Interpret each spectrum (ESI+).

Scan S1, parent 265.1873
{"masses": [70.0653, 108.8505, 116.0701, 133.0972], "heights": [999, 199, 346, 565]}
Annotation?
The ion is C10H25N4O4+. Likely class: Carboxylic acids and derivatives. Confidence 1.00. Eluted at 9.6 min. CE 57.
Fragment ions: 133.0972 = C5H13N2O2+ (loss of C5H12N2O2); 116.0701 = C5H10NO2+ (loss of C5H15N3O2); 70.0653 = C4H8N+ (loss of C6H17N3O4)

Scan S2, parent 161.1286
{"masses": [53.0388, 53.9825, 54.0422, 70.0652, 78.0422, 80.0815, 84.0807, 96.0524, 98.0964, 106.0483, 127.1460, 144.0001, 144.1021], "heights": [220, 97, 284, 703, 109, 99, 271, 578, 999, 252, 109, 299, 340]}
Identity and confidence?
The ion is C7H17N2O2+. Likely class: Carboxylic acids and derivatives. Confidence 1.00. Eluted at 9.2 min. CE 57.
Fragment ions: 144.1021 = C7H14NO2+ (loss of NH3); 98.0964 = C6H12N+ (loss of CH5NO2); 84.0807 = C5H10N+ (loss of C2H7NO2); 70.0652 = C4H8N+ (loss of C3H9NO2); 53.0388 = C4H5+ (loss of C3H12N2O2)

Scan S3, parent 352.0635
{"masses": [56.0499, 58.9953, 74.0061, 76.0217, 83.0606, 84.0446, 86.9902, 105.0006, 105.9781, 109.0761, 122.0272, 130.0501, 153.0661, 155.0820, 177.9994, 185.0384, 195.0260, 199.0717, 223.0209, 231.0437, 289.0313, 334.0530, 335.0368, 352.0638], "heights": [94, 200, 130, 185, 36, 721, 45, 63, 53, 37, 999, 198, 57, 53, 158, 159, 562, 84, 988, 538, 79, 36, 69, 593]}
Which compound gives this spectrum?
The ion is C11H18N3O6S2+. Likely class: Carboxylic acids and derivatives. Confidence 0.99. Eluted at 9.1 min. CE 57.
Structure candidates, most likely first: NC(CCC(=O)NC(CSSCC(N)C(=O)O)C(=O)O)C(=O)O as [M+H-H2O]+ (0.19); NC(CCC(=O)NC1CSSCC(C(=O)O)NC1=O)C(=O)O as [M+H]+ (0.08); none of these (0.73)
Fragment ions: 352.0638 = precursor; 335.0368 = C11H15N2O6S2+ (loss of NH3); 289.0313 = C10H13N2O4S2+ (loss of CH5NO2); 231.0437 = C8H11N2O4S+ (loss of C3H7NO2S); 223.0209 = C6H11N2O3S2+ (loss of C5H7NO3); 199.0717 = C8H11N2O4+ (loss of C3H7NO2S2); 195.0260 = C5H11N2O2S2+ (loss of C6H7NO4); 185.0384 = C7H9N2O2S+ (loss of C4H9NO4S); 177.9994 = C5H8NO2S2+ (loss of C6H10N2O4); 155.0820 = C7H11N2O2+ (loss of C4H7NO4S2); 153.0661 = C7H9N2O2+ (loss of C4H9NO4S2); 130.0501 = C5H8NO3+; 122.0272 = C3H8NO2S+; 105.0006 = C3H5O2S+; 86.9902 = C3H3OS+; 84.0446 = C4H6NO+; 76.0217 = C2H6NS+; 74.0061 = C2H4NS+; 58.9953 = C2H3S+; 56.0499 = C3H6N+

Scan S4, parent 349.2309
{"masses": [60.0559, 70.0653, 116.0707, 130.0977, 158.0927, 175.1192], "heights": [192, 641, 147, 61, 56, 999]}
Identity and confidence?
The ion is C12H29N8O4+. Likely class: Carboxylic acids and derivatives. Confidence 0.99. Eluted at 9.4 min. CE 57.
Fragment ions: 175.1192 = C6H15N4O2+ (loss of C6H14N4O2); 158.0927 = C6H12N3O2+ (loss of C6H17N5O2); 130.0977 = C5H12N3O+; 116.0707 = C5H10NO2+; 70.0653 = C4H8N+

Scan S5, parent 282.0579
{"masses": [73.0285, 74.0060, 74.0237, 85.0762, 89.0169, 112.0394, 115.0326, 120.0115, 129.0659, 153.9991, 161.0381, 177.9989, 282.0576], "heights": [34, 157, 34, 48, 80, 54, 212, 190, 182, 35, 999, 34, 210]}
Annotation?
C8H16N3O4S2+; most likely C8H15N3O4S2 as [M+H]+. No structure assigned. Likely class: Carboxylic acids and derivatives. Confidence 0.99. Eluted at 9.6 min. CE 57.
Structure candidates for C8H15N3O4S2 [M+H]+, most likely first: CC(N)=NC(CSSCC(N)C(=O)O)C(=O)O (in silico) (0.18); NC=CC(N)(CSSCC(N)C(=O)O)C(=O)O (0.06); none of these (0.76)
Fragment ions: 282.0576 = precursor; 161.0381 = C5H9N2O2S+ (loss of C3H7NO2S); 129.0659 = C5H9N2O2+ (loss of C3H7NO2S2); 120.0115 = C3H6NO2S+ (loss of C5H10N2O2S); 115.0326 = C4H7N2S+ (loss of C4H9NO4S); 112.0394 = C5H6NO2+ (loss of C3H10N2O2S2); 89.0169 = C2H5N2S+ (loss of C6H11NO4S); 85.0762 = C4H9N2+ (loss of C4H7NO4S2); 74.0060 = C2H4NS+

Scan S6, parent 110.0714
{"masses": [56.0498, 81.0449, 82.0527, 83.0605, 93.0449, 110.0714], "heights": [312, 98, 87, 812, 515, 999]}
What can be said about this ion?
The ion is C5H8N3+. Possibly formed in the source. Confidence 1.00. Eluted at 9.4 min. CE 57.
Fragment ions: 110.0714 = precursor; 93.0449 = C5H5N2+ (loss of NH3); 83.0605 = C4H7N2+ (loss of HCN); 81.0449 = C4H5N2+ (loss of CH3N); 56.0498 = C3H6N+ (loss of C2H2N2)

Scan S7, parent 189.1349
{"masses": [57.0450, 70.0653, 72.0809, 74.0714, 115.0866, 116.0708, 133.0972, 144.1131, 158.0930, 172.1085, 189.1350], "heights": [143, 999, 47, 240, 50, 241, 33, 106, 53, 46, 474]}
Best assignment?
C7H17N4O2+; most likely C7H16N4O2 as [M+H]+. No structure assigned. Likely class: Carboxylic acids and derivatives. Confidence 0.99. Eluted at 9.1 min. CE 57.
Structure candidates for C7H16N4O2 [M+H]+, most likely first: N(5)-methyl-arginine, CN(CCCC(N)C(=O)O)C(=N)N (0.11); none of these (0.89)
Fragment ions: 189.1350 = precursor; 172.1085 = C7H14N3O2+ (loss of NH3); 158.0930 = C6H12N3O2+ (loss of CH5N); 144.1131 = C6H14N3O+ (loss of CH3NO); 116.0708 = C5H10NO2+ (loss of C2H7N3); 115.0866 = C5H11N2O+ (loss of C2H6N2O); 72.0809 = C4H10N+ (loss of C3H7N3O2); 70.0653 = C4H8N+ (loss of C3H9N3O2); 57.0450 = C2H5N2+ (loss of C5H12N2O2)

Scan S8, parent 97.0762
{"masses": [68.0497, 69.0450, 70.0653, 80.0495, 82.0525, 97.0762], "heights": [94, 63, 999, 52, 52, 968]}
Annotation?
The ion is C5H9N2+. Confidence 1.00. Eluted at 9.6 min. CE 57.
Structure candidates for C5H8N2 [M+H]+, most likely first: 5-ethyl-1H-imidazole, CCc1cnc[nH]1 (0.07); 4,5-dimethyl-1H-imidazole, Cc1nc[nH]c1C (0.04); none of these (0.89)
Fragment ions: 97.0762 = precursor; 80.0495 = C5H6N+ (loss of NH3); 70.0653 = C4H8N+ (loss of HCN); 69.0450 = C3H5N2+ (loss of C2H4); 68.0497 = C4H6N+ (loss of CH3N)

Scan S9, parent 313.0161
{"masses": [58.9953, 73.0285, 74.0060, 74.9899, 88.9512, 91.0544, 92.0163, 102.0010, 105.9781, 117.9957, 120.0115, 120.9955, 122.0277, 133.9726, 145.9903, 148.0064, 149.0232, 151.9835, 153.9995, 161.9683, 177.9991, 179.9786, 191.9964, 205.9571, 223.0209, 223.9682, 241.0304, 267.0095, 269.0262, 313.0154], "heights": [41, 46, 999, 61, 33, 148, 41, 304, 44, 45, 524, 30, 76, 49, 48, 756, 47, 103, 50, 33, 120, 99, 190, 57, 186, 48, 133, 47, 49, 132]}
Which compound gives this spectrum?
C8H13N2O7S2+; most likely C8H12N2O7S2 as [M+H]+. No structure assigned. Likely class: Carboxylic acids and derivatives. Confidence 0.99. Eluted at 10.1 min. CE 57.
Structure candidates for C8H12N2O7S2 [M+H]+, most likely first: NC(CSSCC(NC(=O)C(=O)O)C(=O)O)C(=O)O (0.46); NC(CSSCC(N)C(=O)OC(=O)O)C(=O)OC=O (0.05); none of these (0.49)
Fragment ions: 313.0154 = precursor; 269.0262 = C7H13N2O5S2+ (loss of CO2); 223.9682 = C5H6NO5S2+ (loss of C3H7NO2); 223.0209 = C6H11N2O3S2+ (loss of C2H2O4); 205.9571 = C5H4NO4S2+ (loss of C3H9NO3); 191.9964 = C5H6NO5S+ (loss of C3H7NO2S); 179.9786 = C4H6NO3S2+ (loss of C4H7NO4); 153.9995 = C3H8NO2S2+ (loss of C5H5NO5); 149.0232 = C8H5O3+ (loss of H8N2O4S2); 148.0064 = C4H6NO3S+ (loss of C4H7NO4S); 145.9903 = C4H4NO3S+ (loss of C4H9NO4S); 122.0277 = C3H8NO2S+ (loss of C5H5NO5S); 120.0115 = C3H6NO2S+ (loss of C5H7NO5S); 117.9957 = C3H4NO2S+ (loss of C5H9NO5S); 102.0010 = C3H4NOS+; 92.0163 = C2H6NOS+; 91.0544 = C7H7+; 74.9899 = C2H3OS+; 74.0060 = C2H4NS+; 73.0285 = C3H5O2+; 58.9953 = C2H3S+

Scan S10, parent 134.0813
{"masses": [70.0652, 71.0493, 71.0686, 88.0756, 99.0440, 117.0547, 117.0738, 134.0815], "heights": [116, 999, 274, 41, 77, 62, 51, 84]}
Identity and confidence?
C5H12NO3+; most likely C5H11NO3 as [M+H]+. No structure assigned. Confidence 0.94. Eluted at 9.9 min. CE 57.
Structure candidates for C5H11NO3 [M+H]+, most likely first: 5-amino-2-hydroxypentanoic acid, NCCCC(O)C(=O)O (0.17); NC(CCCO)C(=O)O (0.06); none of these (0.77)
Fragment ions: 134.0815 = precursor; 117.0547 = C5H9O3+ (loss of NH3); 99.0440 = C5H7O2+ (loss of H2O + NH3); 88.0756 = C4H10NO+ (loss of CH2O2); 71.0493 = C4H7O+ (loss of CH5NO2); 70.0652 = C4H8N+ (loss of CH2O2 + H2O)

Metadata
Source given for the study: Eggerthella lenta
Mass spectrometer: Thermo Q Exactive HF hybrid Orbitrap
Sample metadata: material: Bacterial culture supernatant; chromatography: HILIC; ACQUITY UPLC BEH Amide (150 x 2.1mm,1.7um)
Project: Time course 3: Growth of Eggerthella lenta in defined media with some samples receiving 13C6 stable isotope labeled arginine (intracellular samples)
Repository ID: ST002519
